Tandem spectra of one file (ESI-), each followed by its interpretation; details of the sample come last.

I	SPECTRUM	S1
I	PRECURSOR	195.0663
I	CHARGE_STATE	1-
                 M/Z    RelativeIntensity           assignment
             195.066                  999          precursor
             153.056                  103            C8H9O3-
             151.077                  669           C9H11O2-
             151.040                  753            C8H7O3-
             109.066                  141             C7H9O-
             107.050                  455             C7H7O-
              95.050                   54             C6H7O-
              79.019                  691             C5H3O-
              71.050                   72             C4H7O-
$$$$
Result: C10H11O4-; most likely C10H12O4 as [M-H]-. No structure assigned.
Structure candidates for C10H12O4 [M-H]-, most likely first: CC(=O)C(C)c1cc(O)c(C)c(=O)o1 (in silico) 9%; Cc1oc(=O)cc2c1CC(O)C(C)O2 6%; none of these 85%

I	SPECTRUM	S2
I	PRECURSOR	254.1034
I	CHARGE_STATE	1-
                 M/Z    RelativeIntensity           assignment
             254.104                  999          precursor
             236.093                  154         C12H14NO4-
             210.077                  836         C10H12NO4-
             202.079                  209
             192.103                  565         C11H14NO2-
             174.092                  201          C11H12NO-
             166.087                  419          C9H12NO2-
             148.077                  509           C9H10NO-
             106.066                  211             C7H8N-
              72.022                  407
              71.014                  230            C3H3O2-
$$$$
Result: C12H16NO5-; most likely C12H17NO5 as [M-H]-. No structure assigned.
Structure candidates for C12H17NO5 [M-H]-, most likely first: CC1=C(C(=O)O)N2C(=O)C(C(C)O)C2C1CCO 10%; CC(O)C1C(=O)N2C(C(=O)O)=C(CCCO)CC12 10%; CC(O)C1C(=O)N2C(C(=O)O)=C(C(C)(C)C)OC12 4%; CC(O)C(C(=O)O)N1C(=O)C2CCCCC2C1=O 4%; none of these 72%

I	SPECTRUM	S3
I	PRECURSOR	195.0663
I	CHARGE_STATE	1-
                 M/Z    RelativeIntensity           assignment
             195.066                  293          precursor
             151.076                  352           C9H11O2-
             151.041                   72            C8H7O3-
             139.040                  113            C7H7O3-
             109.066                  145             C7H9O-
             107.050                   75             C7H7O-
              95.050                   63             C6H7O-
              79.019                  999             C5H3O-
              71.050                  238             C4H7O-
$$$$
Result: C10H11O4-; most likely C10H12O4 as [M-H]-. No structure assigned.
Structure candidates for C10H12O4 [M-H]-, most likely first: CC(=O)C(C)c1cc(O)c(C)c(=O)o1 (in silico) 9%; Cc1oc(=O)cc2c1CC(O)C(C)O2 6%; none of these 85%

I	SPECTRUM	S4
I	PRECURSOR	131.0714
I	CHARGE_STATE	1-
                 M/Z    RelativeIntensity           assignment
             131.071                  999          precursor
             113.024                   51
              87.045                   53            C4H7O2-
              85.066                  319             C5H9O-
$$$$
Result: Ion formula C6H11O3-; adduct and structure open.

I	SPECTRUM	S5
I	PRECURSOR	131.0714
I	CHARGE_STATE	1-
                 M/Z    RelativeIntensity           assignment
             131.071                  999          precursor
              85.066                  748             C5H9O-
$$$$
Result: Ion formula C6H11O3-; adduct and structure open.

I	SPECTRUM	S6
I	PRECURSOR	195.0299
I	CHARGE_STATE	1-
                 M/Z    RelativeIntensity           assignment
             195.030                  999          precursor
             153.056                   66
             151.076                  442
             151.040                  936            C8H7O3-
             109.066                   95
             107.050                  587             C7H7O-
              79.019                  485             C5H3O-
              71.050                   47
$$$$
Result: C9H7O5-; most likely C9H8O5 as [M-H]-. No structure assigned.

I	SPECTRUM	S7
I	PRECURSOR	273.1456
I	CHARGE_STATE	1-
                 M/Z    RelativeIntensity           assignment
             273.146                  375          precursor
             229.120                  999        C10H17N2O4-
             202.079                   76
             193.051                  346
             185.130                   71         C9H17N2O2-
             167.071                   68           C9H11O3-
             143.119                  392          C7H15N2O-
             130.087                  377          C6H12NO2-
$$$$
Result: C12H21N2O5-; most likely C12H22N2O5 as [M-H]-. No structure assigned.
Structure candidates for C12H22N2O5 [M-H]-, most likely first: CCC(C)C(NC(=O)C(NC(C)=O)C(C)O)C(=O)O (in silico) 7%; CC(=O)NC(C(=O)NC(CC(C)C)C(=O)O)C(C)O (in silico) 3%; none of these 90%

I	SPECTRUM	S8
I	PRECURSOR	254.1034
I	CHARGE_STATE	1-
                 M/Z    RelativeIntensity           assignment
             254.104                  999          precursor
             236.093                   84         C12H14NO4-
             210.114                   56         C11H16NO3-
             210.077                  360         C10H12NO4-
             202.079                  117
             192.103                  220         C11H14NO2-
             174.092                   64          C11H12NO-
             166.087                  149          C9H12NO2-
             148.077                  168           C9H10NO-
              72.022                  132
              71.014                   36            C3H3O2-
$$$$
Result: C12H16NO5-; most likely C12H17NO5 as [M-H]-. No structure assigned.
Structure candidates for C12H17NO5 [M-H]-, most likely first: CC1=C(C(=O)O)N2C(=O)C(C(C)O)C2C1CCO 10%; CC(O)C1C(=O)N2C(C(=O)O)=C(CCCO)CC12 10%; CC(O)C1C(=O)N2C(C(=O)O)=C(C(C)(C)C)OC12 4%; CC(O)C(C(=O)O)N1C(=O)C2CCCCC2C1=O 4%; none of these 72%

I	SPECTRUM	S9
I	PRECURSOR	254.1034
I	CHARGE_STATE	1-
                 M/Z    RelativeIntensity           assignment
             254.103                  999          precursor
             236.093                   72         C12H14NO4-
             210.113                   49         C11H16NO3-
             210.077                  335         C10H12NO4-
             202.079                   47
             192.103                  207         C11H14NO2-
             174.092                   63          C11H12NO-
             166.087                  145          C9H12NO2-
             148.077                  172           C9H10NO-
              72.022                  110
              71.014                   41            C3H3O2-
$$$$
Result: C12H16NO5-; most likely C12H17NO5 as [M-H]-. No structure assigned.
Structure candidates for C12H17NO5 [M-H]-, most likely first: CC1=C(C(=O)O)N2C(=O)C(C(C)O)C2C1CCO 10%; CC(O)C1C(=O)N2C(C(=O)O)=C(CCCO)CC12 10%; CC(O)C1C(=O)N2C(C(=O)O)=C(C(C)(C)C)OC12 4%; CC(O)C(C(=O)O)N1C(=O)C2CCCCC2C1=O 4%; none of these 72%

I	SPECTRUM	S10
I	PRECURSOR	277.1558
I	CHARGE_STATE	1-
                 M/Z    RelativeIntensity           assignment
             277.156                  999          precursor
             202.079                   47
             164.072                   60          C9H10NO2-
             147.045                   63            C9H7O2-
             129.103                  222          C6H13N2O-
$$$$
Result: Ion formula C15H21N2O3-; adduct and structure open. Likely class: Carboxylic acids and derivatives.

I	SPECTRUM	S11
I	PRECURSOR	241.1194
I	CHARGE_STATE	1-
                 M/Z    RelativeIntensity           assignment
             241.120                  999          precursor
             202.079                   42
             197.130                  317        C10H17N2O2-
             141.103                   40          C7H13N2O-
             130.088                   22          C6H12NO2-
              82.030                   42            C4H4NO-
$$$$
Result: C11H17N2O4-; most likely C11H18N2O4 as [M-H]-. No structure assigned.
Structure candidates for C11H18N2O4 [M-H]-, most likely first: Pyroglutamylleucine, CC(C)CC(NC(=O)C1CCC(=O)N1)C(=O)O 41%; PyroglutamylIsoleucine, CCC(C)C(NC(=O)C1CCC(=O)N1)C(=O)O 28%; 2-[(5-oxopyrrolidine-2-carbonyl)amino]hexanoic acid, CCCCC(NC(=O)C1CCC(=O)N1)C(=O)O 5%; none of these 26%

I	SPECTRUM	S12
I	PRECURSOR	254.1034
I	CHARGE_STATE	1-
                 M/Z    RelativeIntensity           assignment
             254.104                  999          precursor
             210.077                  413         C10H12NO4-
             192.103                  258         C11H14NO2-
             166.087                  192          C9H12NO2-
$$$$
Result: C12H16NO5-; most likely C12H17NO5 as [M-H]-. No structure assigned.
Structure candidates for C12H17NO5 [M-H]-, most likely first: CC(O)C1C(=O)N2C(C(=O)O)=C(C(C)(C)C)OC12 30%; CC(O)C(C(=O)O)N1C(=O)C2CCCCC2C1=O 18%; none of these 52%

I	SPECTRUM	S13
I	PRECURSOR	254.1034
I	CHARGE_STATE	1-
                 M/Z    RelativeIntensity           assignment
             254.103                  999          precursor
             210.077                  370         C10H12NO4-
             202.079                  180
             192.103                  218         C11H14NO2-
             166.087                  157          C9H12NO2-
             148.077                  152           C9H10NO-
$$$$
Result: C12H16NO5-; most likely C12H17NO5 as [M-H]-. No structure assigned.
Structure candidates for C12H17NO5 [M-H]-, most likely first: CC1=C(C(=O)O)N2C(=O)C(C(C)O)C2C1CCO 5%; CC(O)C(C(=O)O)N1C(=O)C2CCCCC2C1=O 4%; CC(O)C1C(=O)N2C(C(=O)O)=C(C(C)(C)C)OC12 4%; none of these 87%

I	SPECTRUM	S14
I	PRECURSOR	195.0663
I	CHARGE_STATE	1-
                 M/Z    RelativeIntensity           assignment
             195.066                  999          precursor
             153.056                  116            C8H9O3-
             151.076                  727           C9H11O2-
             151.040                  524            C8H7O3-
             109.066                  155             C7H9O-
             107.050                  302             C7H7O-
              95.050                   54             C6H7O-
              79.019                  723             C5H3O-
              71.050                   75             C4H7O-
$$$$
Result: C10H11O4-; most likely C10H12O4 as [M-H]-. No structure assigned.
Structure candidates for C10H12O4 [M-H]-, most likely first: CC(=O)C(C)c1cc(O)c(C)c(=O)o1 (in silico) 9%; Cc1oc(=O)cc2c1CC(O)C(C)O2 6%; none of these 85%

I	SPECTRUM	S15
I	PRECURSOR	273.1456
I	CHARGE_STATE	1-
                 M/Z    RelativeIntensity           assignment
             273.145                  154          precursor
             229.120                  800        C10H17N2O4-
             143.119                  999          C7H15N2O-
             130.087                  553          C6H12NO2-
$$$$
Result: C12H21N2O5-; most likely C12H22N2O5 as [M-H]-. No structure assigned. Likely class: Carboxylic acids and derivatives.
Structure candidates for C12H22N2O5 [M-H]-, most likely first: CCC(C)C(NC(=O)C(NC(C)=O)C(C)O)C(=O)O (in silico) 7%; CC(=O)NC(C(=O)NC(CC(C)C)C(=O)O)C(C)O (in silico) 3%; none of these 90%

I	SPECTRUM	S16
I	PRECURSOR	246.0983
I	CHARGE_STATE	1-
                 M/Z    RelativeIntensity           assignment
             246.099                  480          precursor
             228.088                  392         C10H14NO5-
             210.078                  525         C10H12NO4-
             130.088                  999          C6H12NO2-
             109.017                  147          C5H3NO2-•
$$$$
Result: C10H16NO6-; most likely C10H17NO6 as [M-H]-. No structure assigned.
Structure candidates for C10H17NO6 [M-H]-, most likely first: CCC(C)C(NC(=O)CC(O)C(=O)O)C(=O)O 23%; CCC(C)C(NC(=O)C(O)CC(=O)O)C(=O)O (in silico) 5%; none of these 72%

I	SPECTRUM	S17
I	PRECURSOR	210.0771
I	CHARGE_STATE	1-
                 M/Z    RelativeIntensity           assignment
             210.077                  640          precursor
             202.079                  156
             166.051                  721           C8H8NO3-
             148.077                  999           C9H10NO-
             124.040                  224           C6H6NO2-
             122.061                  814            C7H8NO-
              66.035                  291             C4H4N-
$$$$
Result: Ion formula C10H12NO4-; adduct and structure open.

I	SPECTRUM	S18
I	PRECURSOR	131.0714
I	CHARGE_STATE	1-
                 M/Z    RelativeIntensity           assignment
             131.072                  999          precursor
             113.025                   49
              87.045                   31            C4H7O2-
              85.066                  313             C5H9O-
              85.030                   34            C4H5O2-
              73.030                   37            C3H5O2-
$$$$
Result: Ion formula C6H11O3-; adduct and structure open.

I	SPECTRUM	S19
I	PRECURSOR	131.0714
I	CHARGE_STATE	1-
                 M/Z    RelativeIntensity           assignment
             131.071                  999          precursor
             113.024                   59
              87.045                   50            C4H7O2-
              85.066                  315             C5H9O-
              85.029                   44            C4H5O2-
              73.030                   45            C3H5O2-
$$$$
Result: Ion formula C6H11O3-; adduct and structure open.

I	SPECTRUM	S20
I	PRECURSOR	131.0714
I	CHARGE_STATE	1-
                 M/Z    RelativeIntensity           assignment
             131.071                  999          precursor
             113.024                   17
              87.045                   13            C4H7O2-
              85.066                  319             C5H9O-
$$$$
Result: Ion formula C6H11O3-; adduct and structure open.

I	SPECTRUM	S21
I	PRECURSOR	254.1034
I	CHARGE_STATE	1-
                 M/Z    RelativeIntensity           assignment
             254.104                  999          precursor
             236.093                   78         C12H14NO4-
             210.113                   54         C11H16NO3-
             210.077                  378         C10H12NO4-
             202.079                   95
             192.103                  208         C11H14NO2-
             174.093                   70          C11H12NO-
             166.087                  157          C9H12NO2-
             148.077                  179           C9H10NO-
              72.022                  119
              71.014                   46            C3H3O2-
$$$$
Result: C12H16NO5-; most likely C12H17NO5 as [M-H]-. No structure assigned.
Structure candidates for C12H17NO5 [M-H]-, most likely first: CC1=C(C(=O)O)N2C(=O)C(C(C)O)C2C1CCO 10%; CC(O)C1C(=O)N2C(C(=O)O)=C(CCCO)CC12 10%; CC(O)C1C(=O)N2C(C(=O)O)=C(C(C)(C)C)OC12 4%; CC(O)C(C(=O)O)N1C(=O)C2CCCCC2C1=O 4%; none of these 72%

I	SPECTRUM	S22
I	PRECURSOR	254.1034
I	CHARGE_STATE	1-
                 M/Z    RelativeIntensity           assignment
             254.103                  999          precursor
             210.077                  387         C10H12NO4-
             192.103                  232         C11H14NO2-
             166.087                  164          C9H12NO2-
             148.077                  185           C9H10NO-
              72.022                  124
$$$$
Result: C12H16NO5-; most likely C12H17NO5 as [M-H]-. No structure assigned.

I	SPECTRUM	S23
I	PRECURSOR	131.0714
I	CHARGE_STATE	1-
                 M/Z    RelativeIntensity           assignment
             131.072                  999          precursor
              85.066                  296             C5H9O-
$$$$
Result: Ion formula C6H11O3-; adduct and structure open.

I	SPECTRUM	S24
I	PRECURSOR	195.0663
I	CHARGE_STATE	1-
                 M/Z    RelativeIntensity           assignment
             195.066                  999          precursor
             153.056                  113            C8H9O3-
             151.076                  718           C9H11O2-
             151.041                  135            C8H7O3-
             109.066                  153             C7H9O-
             107.050                   94             C7H7O-
              95.050                   53             C6H7O-
              79.019                  746             C5H3O-
              71.050                   82             C4H7O-
$$$$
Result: C10H11O4-; most likely C10H12O4 as [M-H]-. No structure assigned.
Structure candidates for C10H12O4 [M-H]-, most likely first: CC(=O)C(C)c1cc(O)c(C)c(=O)o1 (in silico) 9%; Cc1oc(=O)cc2c1CC(O)C(C)O2 6%; none of these 85%

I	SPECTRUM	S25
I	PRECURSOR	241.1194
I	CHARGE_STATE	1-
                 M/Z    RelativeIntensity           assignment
             241.119                  999          precursor
             202.079                   70
             197.130                  609        C10H17N2O2-
             141.103                  202          C7H13N2O-
             130.087                  109          C6H12NO2-
             112.040                   78           C5H6NO2-
              82.030                  318            C4H4NO-
$$$$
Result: Ion formula C11H17N2O4-; adduct and structure open.
